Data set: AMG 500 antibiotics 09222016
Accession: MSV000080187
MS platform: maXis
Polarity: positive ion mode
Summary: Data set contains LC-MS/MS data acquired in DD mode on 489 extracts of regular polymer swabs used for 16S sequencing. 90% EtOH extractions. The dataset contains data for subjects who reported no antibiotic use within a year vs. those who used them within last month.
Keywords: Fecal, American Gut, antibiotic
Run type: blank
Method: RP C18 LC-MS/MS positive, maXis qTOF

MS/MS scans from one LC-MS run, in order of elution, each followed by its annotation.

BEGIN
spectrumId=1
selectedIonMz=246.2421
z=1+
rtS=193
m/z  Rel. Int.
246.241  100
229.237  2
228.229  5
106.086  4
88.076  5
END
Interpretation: Ion formula C14H32NO2+; adduct and structure open. Class: Fatty Acyls. (p = 1.00)

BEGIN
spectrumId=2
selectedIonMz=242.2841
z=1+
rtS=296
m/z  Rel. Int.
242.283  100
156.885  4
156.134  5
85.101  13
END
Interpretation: Ion formula C16H36N+; adduct and structure open. Class: Organonitrogen compounds. (p = 1.00).
Peak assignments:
  m/z 85.101 C6H13+
  m/z 242.283 C16H36N+ precursor

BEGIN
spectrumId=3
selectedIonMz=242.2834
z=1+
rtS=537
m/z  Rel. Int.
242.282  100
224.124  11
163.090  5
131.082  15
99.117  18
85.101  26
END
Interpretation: Ion formula C16H36N+; adduct and structure open. Class: Organonitrogen compounds. (p = 1.00).
Peak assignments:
  m/z 85.101 C6H13+
  m/z 99.117 C7H15+
  m/z 242.282 C16H36N+ precursor

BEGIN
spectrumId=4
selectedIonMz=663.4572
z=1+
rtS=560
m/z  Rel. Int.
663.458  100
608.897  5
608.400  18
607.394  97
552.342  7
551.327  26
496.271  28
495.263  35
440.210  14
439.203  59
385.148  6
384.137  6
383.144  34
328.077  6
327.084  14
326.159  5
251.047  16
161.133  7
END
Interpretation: [M+H]+ of C42H63O4P. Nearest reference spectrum Tris(2,4-di-tert-butylphenyl)phosphate, CC(C)(C)c1ccc(OP(=O)(Oc2ccc(C(C)(C)C)cc2C(C)(C)C)Oc2ccc(C(C)(C)C)cc2C(C)(C)C)c(C(C)(C)C)c1; the fit is partial, so an isomer is as likely. (Organic acids and derivatives > Organic phosphoric acids and derivatives).
Peak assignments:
  m/z 439.203 C26H32O4P+
  m/z 440.210 C26H33O4P+•
  m/z 495.263 C30H40O4P+
  m/z 496.271 C30H41O4P+•
  m/z 551.327 C34H48O4P+
  m/z 607.394 C38H56O4P+ loss of C4H8
  m/z 663.458 C42H64O4P+ precursor

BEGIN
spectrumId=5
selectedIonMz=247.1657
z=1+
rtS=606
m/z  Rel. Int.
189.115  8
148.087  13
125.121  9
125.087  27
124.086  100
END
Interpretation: Ion formula C12H19N6+; adduct and structure open. (p = 0.92).
Peak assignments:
  m/z 124.086 C6H10N3+
  m/z 148.087 C8H10N3+ loss of C4H9N3

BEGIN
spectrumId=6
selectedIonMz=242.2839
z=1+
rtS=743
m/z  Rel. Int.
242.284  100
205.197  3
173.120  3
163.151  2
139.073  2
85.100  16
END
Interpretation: Ion formula C16H36N+; adduct and structure open. Class: Organonitrogen compounds. (p = 1.00).
Peak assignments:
  m/z 85.100 C6H13+
  m/z 242.284 C16H36N+ precursor
